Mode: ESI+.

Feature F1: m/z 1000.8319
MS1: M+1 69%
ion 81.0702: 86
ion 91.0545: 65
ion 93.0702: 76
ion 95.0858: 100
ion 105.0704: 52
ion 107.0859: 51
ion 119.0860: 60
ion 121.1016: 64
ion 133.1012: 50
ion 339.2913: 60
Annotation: Best ion formula, uncertain: C65H110NO6+. It comes off at 1234 s. Collision energy 27.5.
Annotated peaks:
  339.2913 C21H39O3+
  133.1012 C10H13+
  121.1016 C9H13+
  119.0860 C9H11+
  107.0859 C8H11+
  105.0704 C8H9+
  95.0858 C7H11+
  93.0702 C7H9+
  91.0545 C7H7+
  81.0702 C6H9+

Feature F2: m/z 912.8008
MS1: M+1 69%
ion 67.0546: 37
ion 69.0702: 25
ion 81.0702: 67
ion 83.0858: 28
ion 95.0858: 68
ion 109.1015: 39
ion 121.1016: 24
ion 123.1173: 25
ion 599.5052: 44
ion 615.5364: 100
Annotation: Lipid: TG 55:5 (C58H102O6, [M+NH4]+). It comes off at 1234 s. Collision energy 27.5.
Annotated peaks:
  615.5364 C40H71O4+
  599.5052 C39H67O4+
  123.1173 C9H15+
  121.1016 C9H13+
  109.1015 C8H13+
  95.0858 C7H11+
  83.0858 C6H11+
  81.0702 C6H9+
  69.0702 C5H9+
  67.0546 C5H7+

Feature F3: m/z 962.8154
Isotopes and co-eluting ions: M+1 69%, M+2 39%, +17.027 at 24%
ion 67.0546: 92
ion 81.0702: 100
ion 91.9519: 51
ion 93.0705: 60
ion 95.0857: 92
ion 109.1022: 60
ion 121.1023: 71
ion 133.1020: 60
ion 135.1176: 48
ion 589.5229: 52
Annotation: Ion formula C62H108NO6+; adduct and structure open. Likely class: Glycerolipids. It comes off at 1234 s. Collision energy 27.5.
Annotated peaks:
  589.5229 C38H69O4+
  135.1176 C10H15+
  133.1020 C10H13+
  121.1023 C9H13+
  109.1022 C8H13+
  95.0857 C7H11+
  93.0705 C7H9+
  81.0702 C6H9+
  67.0546 C5H7+

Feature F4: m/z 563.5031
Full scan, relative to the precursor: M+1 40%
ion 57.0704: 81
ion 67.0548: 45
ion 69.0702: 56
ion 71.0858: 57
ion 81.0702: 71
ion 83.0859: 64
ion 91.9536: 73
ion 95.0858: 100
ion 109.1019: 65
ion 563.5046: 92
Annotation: Ion formula C36H67O4+; adduct and structure open. Likely class: Glycerolipids. It comes off at 1234 s. Collision energy 27.5.
Annotated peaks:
  563.5046 C36H67O4+ precursor
  109.1019 C8H13+
  95.0858 C7H11+
  83.0859 C6H11+
  81.0702 C6H9+
  71.0858 C5H11+
  69.0702 C5H9+
  67.0548 C5H7+
  57.0704 C4H9+

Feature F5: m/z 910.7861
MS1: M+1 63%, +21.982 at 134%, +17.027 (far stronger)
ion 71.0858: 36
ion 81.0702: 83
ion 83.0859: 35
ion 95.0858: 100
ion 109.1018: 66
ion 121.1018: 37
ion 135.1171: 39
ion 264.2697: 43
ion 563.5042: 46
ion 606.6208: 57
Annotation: Ion formula C58H104NO6+; adduct and structure open. Likely class: Glycerolipids. It comes off at 1236 s. Collision energy 27.5.
Annotated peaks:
  606.6208 C40H80NO2+
  563.5042 C36H67O4+
  264.2697 C18H34N+
  135.1171 C10H15+
  121.1018 C9H13+
  109.1018 C8H13+
  95.0858 C7H11+
  83.0859 C6H11+
  81.0702 C6H9+
  71.0858 C5H11+

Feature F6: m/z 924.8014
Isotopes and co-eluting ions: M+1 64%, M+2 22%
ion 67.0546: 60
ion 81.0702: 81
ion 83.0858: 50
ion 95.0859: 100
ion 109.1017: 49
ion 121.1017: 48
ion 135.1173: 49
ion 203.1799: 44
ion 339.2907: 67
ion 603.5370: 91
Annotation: [M+NH4]+ of TG 56:6, C59H102O6 (rule-based lipid annotation). It comes off at 1236 s. Collision energy 27.5.
Annotated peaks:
  603.5370 C39H71O4+
  339.2907 C21H39O3+
  203.1799 C15H23+
  135.1173 C10H15+
  121.1017 C9H13+
  109.1017 C8H13+
  95.0859 C7H11+
  83.0858 C6H11+
  81.0702 C6H9+
  67.0546 C5H7+

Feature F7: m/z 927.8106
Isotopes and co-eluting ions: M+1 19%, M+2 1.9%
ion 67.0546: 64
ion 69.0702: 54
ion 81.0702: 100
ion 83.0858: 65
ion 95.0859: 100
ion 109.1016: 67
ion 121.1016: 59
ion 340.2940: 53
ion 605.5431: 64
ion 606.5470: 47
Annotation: Ion formula C58H107N2O6+; adduct and structure open. This ion alone may not settle the call. It comes off at 1236 s. Collision energy 27.5.
Annotated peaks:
  606.5470 C38H72NO4+
  605.5431 C38H71NO4+•
  121.1016 C9H13+
  109.1016 C8H13+
  95.0859 C7H11+
  83.0858 C6H11+
  81.0702 C6H9+
  69.0702 C5H9+
  67.0546 C5H7+

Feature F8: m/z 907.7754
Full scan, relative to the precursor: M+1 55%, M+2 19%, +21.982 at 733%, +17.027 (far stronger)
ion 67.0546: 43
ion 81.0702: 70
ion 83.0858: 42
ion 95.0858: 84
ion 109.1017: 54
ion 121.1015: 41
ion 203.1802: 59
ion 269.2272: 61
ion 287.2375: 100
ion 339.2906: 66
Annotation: Likely formula C59H102O6 ([M+H]+, ion C59H103O6+). Likely class: Glycerolipids. It comes off at 1237 s. Collision energy 27.5.
Annotated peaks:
  339.2906 C21H39O3+
  287.2375 C20H31O+
  269.2272 C20H29+
  203.1802 C15H23+
  121.1015 C9H13+
  109.1017 C8H13+
  95.0858 C7H11+
  83.0858 C6H11+
  81.0702 C6H9+
  67.0546 C5H7+

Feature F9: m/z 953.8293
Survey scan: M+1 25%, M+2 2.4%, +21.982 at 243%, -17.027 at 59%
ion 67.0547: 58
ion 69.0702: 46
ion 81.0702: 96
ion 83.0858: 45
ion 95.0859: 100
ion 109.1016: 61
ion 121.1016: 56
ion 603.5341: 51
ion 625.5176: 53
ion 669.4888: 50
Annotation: Ion formula C60H109N2O6+; adduct and structure open. This ion alone may not settle the call. It comes off at 1237 s. Collision energy 27.5.
Annotated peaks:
  121.1016 C9H13+
  109.1016 C8H13+
  95.0859 C7H11+
  83.0858 C6H11+
  81.0702 C6H9+
  69.0702 C5H9+
  67.0547 C5H7+

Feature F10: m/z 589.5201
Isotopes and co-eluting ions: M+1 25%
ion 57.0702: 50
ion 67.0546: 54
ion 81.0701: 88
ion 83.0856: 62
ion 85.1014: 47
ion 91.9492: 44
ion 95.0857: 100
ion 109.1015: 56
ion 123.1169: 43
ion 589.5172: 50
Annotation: Likely formula C38H70O5 ([M+H-H2O]+, ion C38H69O4+). Likely class: Glycerolipids. It comes off at 1240 s. Collision energy 27.5.
Annotated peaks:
  589.5172 C38H69O4+ precursor
  123.1169 C9H15+
  109.1015 C8H13+
  95.0857 C7H11+
  85.1014 C6H13+
  83.0856 C6H11+
  81.0701 C6H9+
  67.0546 C5H7+
  57.0702 C4H9+

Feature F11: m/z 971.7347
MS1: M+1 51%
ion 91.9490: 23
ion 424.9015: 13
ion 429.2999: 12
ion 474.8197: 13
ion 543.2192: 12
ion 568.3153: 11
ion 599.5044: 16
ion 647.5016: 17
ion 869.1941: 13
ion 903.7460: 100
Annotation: No annotation. It comes off at 1240 s. Collision energy 27.5.

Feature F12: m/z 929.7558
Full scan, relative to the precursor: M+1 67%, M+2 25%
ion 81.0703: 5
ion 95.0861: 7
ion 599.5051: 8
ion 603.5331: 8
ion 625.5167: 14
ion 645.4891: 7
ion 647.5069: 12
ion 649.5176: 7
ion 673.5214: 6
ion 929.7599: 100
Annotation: Best ion formula, uncertain: C59H102NaO6+. It comes off at 1242 s. Collision energy 27.5.
Annotated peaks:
  929.7599 C59H102NaO6+ precursor
  673.5214 C43H70NaO4+
  645.4891 C41H66NaO4+
  625.5167 C39H70NaO4+
  95.0861 C7H11+
  81.0703 C6H9+

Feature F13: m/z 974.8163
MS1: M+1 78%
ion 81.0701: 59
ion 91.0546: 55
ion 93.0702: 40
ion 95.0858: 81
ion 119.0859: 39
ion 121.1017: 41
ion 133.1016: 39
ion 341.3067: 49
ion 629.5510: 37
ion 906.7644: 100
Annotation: Best ion formula, uncertain: C63H108NO6+. It comes off at 1242 s. Collision energy 27.5.
Annotated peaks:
  906.7644 C59H102O6+•
  629.5510 C41H73O4+
  341.3067 C21H41O3+
  133.1016 C10H13+
  121.1017 C9H13+
  119.0859 C9H11+
  95.0858 C7H11+
  93.0702 C7H9+
  91.0546 C7H7+
  81.0701 C6H9+

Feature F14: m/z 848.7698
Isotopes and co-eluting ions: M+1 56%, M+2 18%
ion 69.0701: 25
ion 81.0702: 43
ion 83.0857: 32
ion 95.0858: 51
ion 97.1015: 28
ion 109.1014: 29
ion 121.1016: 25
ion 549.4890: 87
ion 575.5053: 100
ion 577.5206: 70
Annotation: [M+NH4]+ of TG 50:2, C53H98O6 (rule-based lipid annotation). Sum composition; the individual chains are not resolved. It comes off at 1242 s. Collision energy 27.5.
Annotated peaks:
  577.5206 C37H69O4+
  575.5053 C37H67O4+
  549.4890 C35H65O4+
  121.1016 C9H13+
  109.1014 C8H13+
  97.1015 C7H13+
  95.0858 C7H11+
  83.0857 C6H11+
  81.0702 C6H9+
  69.0701 C5H9+

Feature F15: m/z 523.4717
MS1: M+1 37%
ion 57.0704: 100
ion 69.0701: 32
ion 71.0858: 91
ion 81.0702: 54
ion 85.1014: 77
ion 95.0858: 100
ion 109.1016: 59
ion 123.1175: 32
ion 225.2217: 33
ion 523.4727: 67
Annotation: Likely formula C33H64O5 ([M+H-H2O]+, ion C33H63O4+). Likely class: Glycerolipids. It comes off at 1245 s. Collision energy 27.5.
Annotated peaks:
  523.4727 C33H63O4+ precursor
  225.2217 C15H29O+
  123.1175 C9H15+
  109.1016 C8H13+
  95.0858 C7H11+
  85.1014 C6H13+
  81.0702 C6H9+
  71.0858 C5H11+
  69.0701 C5H9+
  57.0704 C4H9+

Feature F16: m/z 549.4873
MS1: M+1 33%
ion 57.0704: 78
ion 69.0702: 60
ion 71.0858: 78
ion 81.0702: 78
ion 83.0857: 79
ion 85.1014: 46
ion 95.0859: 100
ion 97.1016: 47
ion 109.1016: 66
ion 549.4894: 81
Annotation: Ion formula C35H65O4+; adduct and structure open. Likely class: Glycerolipids. It comes off at 1245 s. Collision energy 27.5.
Annotated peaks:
  549.4894 C35H65O4+ precursor
  109.1016 C8H13+
  97.1016 C7H13+
  95.0859 C7H11+
  85.1014 C6H13+
  83.0857 C6H11+
  81.0702 C6H9+
  71.0858 C5H11+
  69.0702 C5H9+
  57.0704 C4H9+

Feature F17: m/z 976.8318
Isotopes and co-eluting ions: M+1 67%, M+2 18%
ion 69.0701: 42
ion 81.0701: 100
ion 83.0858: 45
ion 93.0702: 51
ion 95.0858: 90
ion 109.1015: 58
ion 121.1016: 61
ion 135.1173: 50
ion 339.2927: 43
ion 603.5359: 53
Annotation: Ion formula C63H110NO6+; adduct and structure open. Likely class: Glycerolipids. It comes off at 1245 s. Collision energy 27.5.
Annotated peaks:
  603.5359 C39H71O4+
  135.1173 C10H15+
  121.1016 C9H13+
  109.1015 C8H13+
  95.0858 C7H11+
  93.0702 C7H9+
  83.0858 C6H11+
  81.0701 C6H9+
  69.0701 C5H9+

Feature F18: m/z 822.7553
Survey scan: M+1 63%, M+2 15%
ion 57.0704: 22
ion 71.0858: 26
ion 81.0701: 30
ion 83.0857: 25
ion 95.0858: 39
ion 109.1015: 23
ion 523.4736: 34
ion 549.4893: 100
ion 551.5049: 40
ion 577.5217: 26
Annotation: [M+NH4]+ of TG 48:1, C51H96O6 (rule-based lipid annotation). Only the total of carbons and double bonds is known. It comes off at 1245 s. Collision energy 27.5.
Annotated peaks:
  577.5217 C37H69O4+
  551.5049 C35H67O4+
  549.4893 C35H65O4+
  523.4736 C33H63O4+
  109.1015 C8H13+
  95.0858 C7H11+
  83.0857 C6H11+
  81.0701 C6H9+
  71.0858 C5H11+
  57.0704 C4H9+

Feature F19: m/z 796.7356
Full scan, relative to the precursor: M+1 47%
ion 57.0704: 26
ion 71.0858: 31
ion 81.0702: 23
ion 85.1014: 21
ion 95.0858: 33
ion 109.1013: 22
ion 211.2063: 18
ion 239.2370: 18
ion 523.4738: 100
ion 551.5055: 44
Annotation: Level 3: TG 46:0 | C49H94O6 | [M+NH4]+. It comes off at 1246 s. Collision energy 27.5.
Annotated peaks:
  551.5055 C35H67O4+
  523.4738 C33H63O4+
  239.2370 C16H31O+
  211.2063 C14H27O+
  109.1013 C8H13+
  95.0858 C7H11+
  85.1014 C6H13+
  81.0702 C6H9+
  71.0858 C5H11+
  57.0704 C4H9+

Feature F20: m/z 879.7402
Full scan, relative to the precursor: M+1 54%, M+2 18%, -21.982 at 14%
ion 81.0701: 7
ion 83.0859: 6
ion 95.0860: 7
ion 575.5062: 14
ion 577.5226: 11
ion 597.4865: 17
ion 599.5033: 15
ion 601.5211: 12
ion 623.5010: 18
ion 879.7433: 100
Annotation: Likely formula C55H100O6 ([M+Na]+, ion C55H100NaO6+). Likely class: Glycerolipids. It comes off at 1247 s. Collision energy 27.5.
Annotated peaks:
  879.7433 C55H100NaO6+ precursor
  623.5010 C39H68NaO4+
  95.0860 C7H11+
  83.0859 C6H11+
  81.0701 C6H9+

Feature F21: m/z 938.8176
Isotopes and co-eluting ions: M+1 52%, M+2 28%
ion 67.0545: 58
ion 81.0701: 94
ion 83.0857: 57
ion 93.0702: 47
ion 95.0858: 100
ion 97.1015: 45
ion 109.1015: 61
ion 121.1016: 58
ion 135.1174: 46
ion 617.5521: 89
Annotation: Lipid: TG 57:6 (C60H104O6, [M+NH4]+). Sum composition; the individual chains are not resolved. It comes off at 1248 s. Collision energy 27.5.
Annotated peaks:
  617.5521 C40H73O4+
  135.1174 C10H15+
  121.1016 C9H13+
  109.1015 C8H13+
  97.1015 C7H13+
  95.0858 C7H11+
  93.0702 C7H9+
  83.0857 C6H11+
  81.0701 C6H9+
  67.0545 C5H7+

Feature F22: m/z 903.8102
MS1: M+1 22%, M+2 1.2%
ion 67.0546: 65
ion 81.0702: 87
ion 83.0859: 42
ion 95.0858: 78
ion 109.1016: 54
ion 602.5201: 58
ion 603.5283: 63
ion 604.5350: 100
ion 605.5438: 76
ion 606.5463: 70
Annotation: Ion formula C56H107N2O6+; adduct and structure open. This ion alone may not settle the call. It comes off at 1252 s. Collision energy 27.5.
Annotated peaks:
  606.5463 C38H72NO4+
  605.5438 C38H71NO4+•
  604.5350 C38H70NO4+
  603.5283 C38H69NO4+•
  602.5201 C38H68NO4+
  109.1016 C8H13+
  95.0858 C7H11+
  83.0859 C6H11+
  81.0702 C6H9+
  67.0546 C5H7+

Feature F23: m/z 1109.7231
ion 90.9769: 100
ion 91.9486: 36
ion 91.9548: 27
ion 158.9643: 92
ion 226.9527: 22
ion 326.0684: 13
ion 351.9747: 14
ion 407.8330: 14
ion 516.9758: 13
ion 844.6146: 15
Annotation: No confident match or formula. It comes off at 1254 s. Collision energy 27.5.

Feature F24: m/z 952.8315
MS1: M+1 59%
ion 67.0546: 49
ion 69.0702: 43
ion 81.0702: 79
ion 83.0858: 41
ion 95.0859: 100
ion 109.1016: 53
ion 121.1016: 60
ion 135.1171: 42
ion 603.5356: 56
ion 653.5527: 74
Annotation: triacylglycerol; TG 58:6; C61H106O6; [M+NH4]+. It comes off at 1255 s. Collision energy 27.5.
Annotated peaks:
  653.5527 C43H73O4+
  603.5356 C39H71O4+
  135.1171 C10H15+
  121.1016 C9H13+
  109.1016 C8H13+
  95.0859 C7H11+
  83.0858 C6H11+
  81.0702 C6H9+
  69.0702 C5H9+
  67.0546 C5H7+

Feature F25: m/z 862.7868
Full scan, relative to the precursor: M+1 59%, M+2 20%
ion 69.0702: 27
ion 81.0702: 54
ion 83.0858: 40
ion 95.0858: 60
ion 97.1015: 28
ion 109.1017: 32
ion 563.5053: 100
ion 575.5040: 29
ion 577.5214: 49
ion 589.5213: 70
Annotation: [M+NH4]+ of TG 51:2, C54H100O6 (rule-based lipid annotation). It comes off at 1255 s. Collision energy 27.5.
Annotated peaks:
  589.5213 C38H69O4+
  577.5214 C37H69O4+
  575.5040 C37H67O4+
  563.5053 C36H67O4+
  109.1017 C8H13+
  97.1015 C7H13+
  95.0858 C7H11+
  83.0858 C6H11+
  81.0702 C6H9+
  69.0702 C5H9+

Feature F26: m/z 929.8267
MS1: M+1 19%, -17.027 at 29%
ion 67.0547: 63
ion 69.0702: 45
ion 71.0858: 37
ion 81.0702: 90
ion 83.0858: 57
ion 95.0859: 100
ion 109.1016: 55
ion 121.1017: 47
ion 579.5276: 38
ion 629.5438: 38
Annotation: Ion formula C58H109N2O6+; adduct and structure open. This ion alone may not settle the call. It comes off at 1255 s. Collision energy 27.5.
Annotated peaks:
  629.5438 C40H71NO4+•
  121.1017 C9H13+
  109.1016 C8H13+
  95.0859 C7H11+
  83.0858 C6H11+
  81.0702 C6H9+
  71.0858 C5H11+
  69.0702 C5H9+
  67.0547 C5H7+

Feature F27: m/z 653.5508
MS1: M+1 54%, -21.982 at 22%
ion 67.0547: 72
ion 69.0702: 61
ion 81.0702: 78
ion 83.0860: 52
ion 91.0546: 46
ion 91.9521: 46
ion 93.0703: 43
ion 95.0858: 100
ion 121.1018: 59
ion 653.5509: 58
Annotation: Ion formula C43H73O4+; adduct and structure open. Likely class: Glycerolipids. It comes off at 1256 s. Collision energy 27.5.
Annotated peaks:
  653.5509 C43H73O4+ precursor
  121.1018 C9H13+
  95.0858 C7H11+
  93.0703 C7H9+
  91.0546 C7H7+
  83.0860 C6H11+
  81.0702 C6H9+
  69.0702 C5H9+
  67.0547 C5H7+

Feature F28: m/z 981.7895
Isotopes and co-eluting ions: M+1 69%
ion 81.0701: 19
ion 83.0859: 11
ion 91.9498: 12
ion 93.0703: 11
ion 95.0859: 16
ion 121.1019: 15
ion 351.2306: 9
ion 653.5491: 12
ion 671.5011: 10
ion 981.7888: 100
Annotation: Best ion formula, uncertain: C63H106NaO6+. It comes off at 1256 s. Collision energy 27.5.
Annotated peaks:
  981.7888 C63H106NaO6+ precursor
  351.2306 C22H32NaO2+
  121.1019 C9H13+
  95.0859 C7H11+
  93.0703 C7H9+
  83.0859 C6H11+
  81.0701 C6H9+

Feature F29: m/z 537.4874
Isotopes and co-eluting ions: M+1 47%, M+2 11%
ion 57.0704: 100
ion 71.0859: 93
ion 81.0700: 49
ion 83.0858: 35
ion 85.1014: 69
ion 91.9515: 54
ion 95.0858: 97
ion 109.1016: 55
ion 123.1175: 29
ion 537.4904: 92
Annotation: Best ion formula, uncertain: C34H65O4+. It comes off at 1256 s. Collision energy 27.5.
Annotated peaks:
  537.4904 C34H65O4+ precursor
  123.1175 C9H15+
  109.1016 C8H13+
  95.0858 C7H11+
  85.1014 C6H13+
  83.0858 C6H11+
  81.0700 C6H9+
  71.0859 C5H11+
  57.0704 C4H9+

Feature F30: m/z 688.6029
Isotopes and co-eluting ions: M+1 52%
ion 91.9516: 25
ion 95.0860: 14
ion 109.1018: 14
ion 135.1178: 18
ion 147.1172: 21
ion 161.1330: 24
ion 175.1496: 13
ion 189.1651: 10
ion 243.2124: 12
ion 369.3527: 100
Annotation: Level 3: CE 20:5 | C47H74O2 | [M+NH4]+. It comes off at 1258 s. Collision energy 27.5.
Annotated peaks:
  369.3527 C27H45+
  243.2124 C18H27+
  189.1651 C14H21+
  175.1496 C13H19+
  161.1330 C12H17+
  147.1172 C11H15+
  135.1178 C10H15+
  109.1018 C8H13+
  95.0860 C7H11+

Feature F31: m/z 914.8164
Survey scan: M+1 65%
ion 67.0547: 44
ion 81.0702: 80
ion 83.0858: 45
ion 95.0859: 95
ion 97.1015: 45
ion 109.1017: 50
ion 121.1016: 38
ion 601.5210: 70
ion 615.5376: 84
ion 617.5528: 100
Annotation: triacylglycerol; TG 55:4; C58H104O6; [M+NH4]+. It comes off at 1258 s. Collision energy 27.5.
Annotated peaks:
  617.5528 C40H73O4+
  615.5376 C40H71O4+
  601.5210 C39H69O4+
  121.1016 C9H13+
  109.1017 C8H13+
  97.1015 C7H13+
  95.0859 C7H11+
  83.0858 C6H11+
  81.0702 C6H9+
  67.0547 C5H7+

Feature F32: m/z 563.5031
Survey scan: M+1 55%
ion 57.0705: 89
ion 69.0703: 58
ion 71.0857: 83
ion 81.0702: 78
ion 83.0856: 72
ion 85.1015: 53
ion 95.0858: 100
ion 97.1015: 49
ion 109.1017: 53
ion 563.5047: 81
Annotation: Likely formula C36H68O5 ([M+H-H2O]+, ion C36H67O4+). Likely class: Glycerolipids. It comes off at 1259 s. Collision energy 27.5.
Annotated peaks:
  563.5047 C36H67O4+ precursor
  109.1017 C8H13+
  97.1015 C7H13+
  95.0858 C7H11+
  85.1015 C6H13+
  83.0856 C6H11+
  81.0702 C6H9+
  71.0857 C5H11+
  69.0703 C5H9+
  57.0705 C4H9+

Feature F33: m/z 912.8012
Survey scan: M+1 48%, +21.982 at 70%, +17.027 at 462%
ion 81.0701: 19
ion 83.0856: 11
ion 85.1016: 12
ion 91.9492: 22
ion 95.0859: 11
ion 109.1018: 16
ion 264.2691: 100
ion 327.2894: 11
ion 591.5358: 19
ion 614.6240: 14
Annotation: Ion formula C58H106NO6+; adduct and structure open. Likely class: Glycerolipids. It comes off at 1259 s. Collision energy 27.5.
Annotated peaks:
  614.6240 C42H80NO+
  591.5358 C38H71O4+
  327.2894 C20H39O3+
  264.2691 C18H34N+
  109.1018 C8H13+
  95.0859 C7H11+
  85.1016 C6H13+
  83.0856 C6H11+
  81.0701 C6H9+

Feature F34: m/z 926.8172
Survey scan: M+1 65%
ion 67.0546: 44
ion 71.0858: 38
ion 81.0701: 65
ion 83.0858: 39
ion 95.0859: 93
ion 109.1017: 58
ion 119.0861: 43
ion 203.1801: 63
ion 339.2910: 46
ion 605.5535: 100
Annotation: Level 3: TG 56:5 | C59H104O6 | [M+NH4]+. It comes off at 1261 s. Collision energy 27.5.
Annotated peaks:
  605.5535 C39H73O4+
  339.2910 C21H39O3+
  203.1801 C15H23+
  119.0861 C9H11+
  109.1017 C8H13+
  95.0859 C7H11+
  83.0858 C6H11+
  81.0701 C6H9+
  71.0858 C5H11+
  67.0546 C5H7+

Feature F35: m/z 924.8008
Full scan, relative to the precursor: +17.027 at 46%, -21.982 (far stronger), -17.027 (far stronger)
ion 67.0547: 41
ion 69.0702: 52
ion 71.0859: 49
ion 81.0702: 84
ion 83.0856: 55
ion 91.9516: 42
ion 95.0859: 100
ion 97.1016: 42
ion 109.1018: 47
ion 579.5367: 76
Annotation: Likely formula C59H102O6 ([M+NH4]+, ion C59H106NO6+). Likely class: Glycerolipids. It comes off at 1261 s. Collision energy 27.5.
Annotated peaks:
  579.5367 C37H71O4+
  109.1018 C8H13+
  97.1016 C7H13+
  95.0859 C7H11+
  83.0856 C6H11+
  81.0702 C6H9+
  71.0859 C5H11+
  69.0702 C5H9+
  67.0547 C5H7+

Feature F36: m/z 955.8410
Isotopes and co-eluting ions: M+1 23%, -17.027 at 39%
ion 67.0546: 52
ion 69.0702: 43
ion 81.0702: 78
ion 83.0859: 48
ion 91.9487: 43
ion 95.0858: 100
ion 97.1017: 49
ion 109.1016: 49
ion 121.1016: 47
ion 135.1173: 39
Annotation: Ion formula C60H111N2O6+; adduct and structure open. This ion alone may not settle the call. It comes off at 1261 s. Collision energy 27.5.
Annotated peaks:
  135.1173 C10H15+
  121.1016 C9H13+
  109.1016 C8H13+
  97.1017 C7H13+
  95.0858 C7H11+
  83.0859 C6H11+
  81.0702 C6H9+
  69.0702 C5H9+
  67.0546 C5H7+

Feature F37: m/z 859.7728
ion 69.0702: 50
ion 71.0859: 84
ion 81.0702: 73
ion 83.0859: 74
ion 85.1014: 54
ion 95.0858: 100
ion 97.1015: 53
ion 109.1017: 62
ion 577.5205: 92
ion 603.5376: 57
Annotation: Likely formula C55H102O6 ([M+H]+, ion C55H103O6+). Likely class: Glycerolipids. It comes off at 1261 s. Collision energy 27.5.
Annotated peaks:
  603.5376 C39H71O4+
  577.5205 C37H69O4+
  109.1017 C8H13+
  97.1015 C7H13+
  95.0858 C7H11+
  85.1014 C6H13+
  83.0859 C6H11+
  81.0702 C6H9+
  71.0859 C5H11+
  69.0702 C5H9+

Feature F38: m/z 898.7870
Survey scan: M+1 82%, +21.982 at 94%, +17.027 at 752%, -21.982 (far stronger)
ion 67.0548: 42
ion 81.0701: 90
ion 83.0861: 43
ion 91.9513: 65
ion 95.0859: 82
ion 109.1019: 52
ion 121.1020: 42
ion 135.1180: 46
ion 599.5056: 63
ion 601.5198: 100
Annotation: Ion formula C57H104NO6+; adduct and structure open. Likely class: Glycerolipids. It comes off at 1262 s. Collision energy 27.5.
Annotated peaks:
  601.5198 C39H69O4+
  599.5056 C39H67O4+
  135.1180 C10H15+
  121.1020 C9H13+
  109.1019 C8H13+
  95.0859 C7H11+
  83.0861 C6H11+
  81.0701 C6H9+
  67.0548 C5H7+

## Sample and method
Organism or sample type: Mus musculus
Mass spectrometer: Thermo Q Exactive Orbitrap
Material: blood plasma
Treatment: dimethyl fumarate
Medium: control diet
Run details: chromatography: Reversed phase; Thermo Acclaim C30 (150 x 2.1mm,3um); diet: ctrl
Study: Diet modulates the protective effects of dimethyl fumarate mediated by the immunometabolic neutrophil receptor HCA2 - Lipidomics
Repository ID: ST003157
